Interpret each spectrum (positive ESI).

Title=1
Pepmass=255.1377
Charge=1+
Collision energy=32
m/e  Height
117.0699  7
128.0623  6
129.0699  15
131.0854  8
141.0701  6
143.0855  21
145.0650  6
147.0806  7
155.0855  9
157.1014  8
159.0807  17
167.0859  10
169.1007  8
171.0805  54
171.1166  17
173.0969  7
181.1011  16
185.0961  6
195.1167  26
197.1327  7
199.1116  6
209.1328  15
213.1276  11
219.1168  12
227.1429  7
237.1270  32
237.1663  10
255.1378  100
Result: The ion is C17H19O2+. Estimated probability 0.99. tR 10.4 min.
Peak formulas, by exact mass: 117.0699 C9H9+; 128.0623 C10H8+•; 129.0699 C10H9+; 131.0854 C10H11+; 141.0701 C11H9+; 143.0855 C11H11+; 145.0650 C10H9O+; 147.0806 C10H11O+; 155.0855 C12H11+; 157.1014 C12H13+ loss of C5H6O2; 159.0807 C11H11O+ loss of C6H8O; 167.0859 C13H11+ loss of C4H8O2; 169.1007 C13H13+ loss of C4H6O2; 171.0805 C12H11O+ loss of C5H8O; 171.1166 C13H15+ loss of C4H4O2; 173.0969 C12H13O+ loss of C5H6O; 181.1011 C14H13+ loss of C3H6O2; 185.0961 C13H13O+ loss of C4H6O; 195.1167 C15H15+ loss of C2H4O2; 197.1327 C15H17+ loss of C2H2O2; 199.1116 C14H15O+ loss of C3H4O; 209.1328 C16H17+ loss of CH2O2; 213.1276 C15H17O+ loss of C2H2O; 219.1168 C17H15+ loss of 2 H2O; 227.1429 C16H19O+ loss of CO; 237.1270 C17H17O+ loss of H2O; 255.1378 precursor

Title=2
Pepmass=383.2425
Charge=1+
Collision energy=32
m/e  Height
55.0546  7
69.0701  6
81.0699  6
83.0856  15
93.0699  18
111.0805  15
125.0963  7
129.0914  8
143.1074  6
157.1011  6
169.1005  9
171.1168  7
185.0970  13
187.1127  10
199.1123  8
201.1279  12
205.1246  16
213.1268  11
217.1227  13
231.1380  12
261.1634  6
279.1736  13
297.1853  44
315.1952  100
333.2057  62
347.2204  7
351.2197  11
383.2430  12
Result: Tentative composition C21H35O6+. Estimated probability 0.81. tR 10.4 min.
Peak formulas, by exact mass: 55.0546 C4H7+; 69.0701 C5H9+; 81.0699 C6H9+; 83.0856 C6H11+; 93.0699 C7H9+; 111.0805 C7H11O+; 125.0963 C8H13O+; 129.0914 C7H13O2+; 143.1074 C8H15O2+; 157.1011 C12H13+; 169.1005 C13H13+; 171.1168 C13H15+; 185.0970 C13H13O+; 187.1127 C13H15O+; 199.1123 C14H15O+; 201.1279 C14H17O+; 279.1736 C20H23O+; 297.1853 C20H25O2+ loss of CH10O4; 315.1952 C20H27O3+ loss of CH8O3; 333.2057 C20H29O4+ loss of CH6O2; 383.2430 precursor

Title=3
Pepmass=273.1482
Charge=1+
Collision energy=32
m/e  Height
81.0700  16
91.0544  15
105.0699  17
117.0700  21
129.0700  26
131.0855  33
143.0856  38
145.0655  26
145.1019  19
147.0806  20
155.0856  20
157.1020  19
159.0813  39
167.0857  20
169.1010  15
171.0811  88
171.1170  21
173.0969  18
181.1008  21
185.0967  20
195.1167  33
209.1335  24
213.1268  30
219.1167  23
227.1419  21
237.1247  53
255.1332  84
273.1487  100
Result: The ion is C17H21O3+. Estimated probability 0.98. tR 10.4 min.
Peak formulas, by exact mass: 81.0700 C6H9+; 91.0544 C7H7+; 105.0699 C8H9+; 117.0700 C9H9+; 129.0700 C10H9+; 131.0855 C10H11+; 143.0856 C11H11+; 145.0655 C10H9O+; 145.1019 C11H13+; 147.0806 C10H11O+; 155.0856 C12H11+; 157.1020 C12H13+; 159.0813 C11H11O+; 167.0857 C13H11+; 169.1010 C13H13+; 171.0811 C12H11O+; 171.1170 C13H15+; 173.0969 C12H13O+; 181.1008 C14H13+ loss of C3H8O3; 185.0967 C13H13O+ loss of C4H8O2; 195.1167 C15H15+ loss of C2H6O3; 209.1335 C16H17+ loss of CH2O2 + H2O; 213.1268 C15H17O+ loss of C2H4O2; 219.1167 C17H15+ loss of 3 H2O; 273.1487 precursor

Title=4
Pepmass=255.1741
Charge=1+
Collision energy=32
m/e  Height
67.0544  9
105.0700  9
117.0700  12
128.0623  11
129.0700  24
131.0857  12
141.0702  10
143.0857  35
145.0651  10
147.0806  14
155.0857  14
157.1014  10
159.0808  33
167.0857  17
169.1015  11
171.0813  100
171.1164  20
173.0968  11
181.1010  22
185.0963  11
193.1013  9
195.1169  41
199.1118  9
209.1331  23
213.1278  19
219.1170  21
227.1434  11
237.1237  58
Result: The ion is C18H23O+. Another ion of the same compound would help confirm this. Estimated probability 0.92. tR 10.4 min.
Peak formulas, by exact mass: 67.0544 C5H7+; 105.0700 C8H9+; 117.0700 C9H9+; 128.0623 C10H8+•; 129.0700 C10H9+; 131.0857 C10H11+; 141.0702 C11H9+; 143.0857 C11H11+; 145.0651 C10H9O+; 147.0806 C10H11O+; 155.0857 C12H11+; 157.1014 C12H13+ loss of C6H10O; 159.0808 C11H11O+ loss of C7H12; 167.0857 C13H11+ loss of C5H12O; 169.1015 C13H13+ loss of C5H10O; 171.0813 C12H11O+ loss of C6H12; 171.1164 C13H15+ loss of C5H8O; 173.0968 C12H13O+ loss of C6H10; 181.1010 C14H13+ loss of C4H10O; 185.0963 C13H13O+ loss of C5H10; 193.1013 C15H13+ loss of C3H10O; 195.1169 C15H15+ loss of C3H8O; 199.1118 C14H15O+ loss of C4H8; 209.1331 C16H17+ loss of C2H6O; 213.1278 C15H17O+ loss of C3H6; 227.1434 C16H19O+ loss of C2H4

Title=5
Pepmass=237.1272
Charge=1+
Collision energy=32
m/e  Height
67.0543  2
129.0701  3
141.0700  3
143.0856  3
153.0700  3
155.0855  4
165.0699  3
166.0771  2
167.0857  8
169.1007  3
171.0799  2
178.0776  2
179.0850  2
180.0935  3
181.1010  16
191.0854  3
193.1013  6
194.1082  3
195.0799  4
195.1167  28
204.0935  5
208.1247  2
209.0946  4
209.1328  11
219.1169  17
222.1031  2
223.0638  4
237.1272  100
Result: The ion is C17H17O+. Estimated probability 0.93. tR 10.4 min.
Peak formulas, by exact mass: 67.0543 C5H7+; 129.0701 C10H9+; 141.0700 C11H9+ loss of C6H8O; 143.0856 C11H11+ loss of C6H6O; 153.0700 C12H9+ loss of C5H8O; 155.0855 C12H11+ loss of C5H6O; 165.0699 C13H9+ loss of C4H8O; 167.0857 C13H11+ loss of C4H6O; 169.1007 C13H13+ loss of C4H4O; 171.0799 C12H11O+ loss of C5H6; 179.0850 C14H11+ loss of C3H6O; 180.0935 C14H12+•; 181.1010 C14H13+ loss of C3H4O; 191.0854 C15H11+ loss of C2H6O; 193.1013 C15H13+ loss of C2H4O; 195.0799 C14H11O+ loss of C3H6; 195.1167 C15H15+ loss of C2H2O; 204.0935 C16H12+•; 209.1328 C16H17+ loss of CO; 219.1169 C17H15+ loss of H2O; 237.1272 precursor

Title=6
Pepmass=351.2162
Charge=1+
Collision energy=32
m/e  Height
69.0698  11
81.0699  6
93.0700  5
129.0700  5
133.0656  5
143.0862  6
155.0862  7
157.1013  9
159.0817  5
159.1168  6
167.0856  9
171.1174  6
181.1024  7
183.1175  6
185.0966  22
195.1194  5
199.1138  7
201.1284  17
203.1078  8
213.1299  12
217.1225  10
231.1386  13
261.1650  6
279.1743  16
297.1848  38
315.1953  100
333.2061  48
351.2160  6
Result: Ion C20H31O5+, likely [M+H]+ of C20H30O5; structure open. Estimated probability 0.72. tR 10.4 min.
Peak formulas, by exact mass: 69.0698 C5H9+; 81.0699 C6H9+; 93.0700 C7H9+; 129.0700 C10H9+; 133.0656 C9H9O+; 143.0862 C11H11+; 155.0862 C12H11+; 157.1013 C12H13+; 159.1168 C12H15+; 167.0856 C13H11+; 171.1174 C13H15+; 183.1175 C14H15+; 185.0966 C13H13O+; 201.1284 C14H17O+; 203.1078 C13H15O2+; 217.1225 C14H17O2+; 231.1386 C15H19O2+; 261.1650 C20H21+ loss of H10O5; 279.1743 C20H23O+ loss of H8O4; 297.1848 C20H25O2+ loss of 3 H2O; 315.1953 C20H27O3+ loss of 2 H2O; 333.2061 C20H29O4+ loss of H2O; 351.2160 precursor

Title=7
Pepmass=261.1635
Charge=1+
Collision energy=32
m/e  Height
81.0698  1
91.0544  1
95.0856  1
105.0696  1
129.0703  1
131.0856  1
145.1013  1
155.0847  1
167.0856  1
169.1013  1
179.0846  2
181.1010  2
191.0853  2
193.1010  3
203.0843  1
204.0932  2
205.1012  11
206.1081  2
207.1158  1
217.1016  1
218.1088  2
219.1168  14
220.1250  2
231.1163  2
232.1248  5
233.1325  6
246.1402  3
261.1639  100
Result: The ion is C20H21+. Estimated probability 0.98. tR 10.4 min.
Peak formulas, by exact mass: 81.0698 C6H9+; 91.0544 C7H7+; 95.0856 C7H11+; 105.0696 C8H9+; 129.0703 C10H9+; 131.0856 C10H11+; 145.1013 C11H13+; 155.0847 C12H11+; 167.0856 C13H11+ loss of C7H10; 169.1013 C13H13+ loss of C7H8; 181.1010 C14H13+ loss of C6H8; 191.0853 C15H11+ loss of C5H10; 193.1010 C15H13+ loss of C5H8; 204.0932 C16H12+•; 205.1012 C16H13+ loss of C4H8; 217.1016 C17H13+ loss of C3H8; 218.1088 C17H14+•; 219.1168 C17H15+ loss of C3H6; 220.1250 C17H16+•; 231.1163 C18H15+ loss of C2H6; 232.1248 C18H16+•; 233.1325 C18H17+ loss of C2H4; 246.1402 C19H18+•; 261.1639 precursor

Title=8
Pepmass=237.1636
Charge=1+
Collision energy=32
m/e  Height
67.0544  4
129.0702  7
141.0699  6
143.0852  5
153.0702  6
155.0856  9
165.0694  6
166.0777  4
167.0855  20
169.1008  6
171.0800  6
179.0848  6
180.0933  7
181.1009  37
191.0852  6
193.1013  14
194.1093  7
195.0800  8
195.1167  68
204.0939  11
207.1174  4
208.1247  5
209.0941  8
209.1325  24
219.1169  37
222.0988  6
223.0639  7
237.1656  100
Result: The ion is C18H21+. Estimated probability 0.93. tR 10.4 min.
Peak formulas, by exact mass: 67.0544 C5H7+; 129.0702 C10H9+; 141.0699 C11H9+ loss of C7H12; 143.0852 C11H11+ loss of C7H10; 153.0702 C12H9+ loss of C6H12; 155.0856 C12H11+ loss of C6H10; 165.0694 C13H9+ loss of C5H12; 167.0855 C13H11+ loss of C5H10; 169.1008 C13H13+ loss of C5H8; 179.0848 C14H11+ loss of C4H10; 180.0933 C14H12+•; 181.1009 C14H13+ loss of C4H8; 193.1013 C15H13+ loss of C3H8; 195.1167 C15H15+ loss of C3H6; 207.1174 C16H15+ loss of C2H6; 209.1325 C16H17+ loss of C2H4; 237.1656 precursor

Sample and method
Species: Homo sapiens
Instrument: Thermo Q Exactive HF-X Orbitrap
Birth outcome: Not-live birth
Clinical group: low semen quality
Material: seminal plasma
Sample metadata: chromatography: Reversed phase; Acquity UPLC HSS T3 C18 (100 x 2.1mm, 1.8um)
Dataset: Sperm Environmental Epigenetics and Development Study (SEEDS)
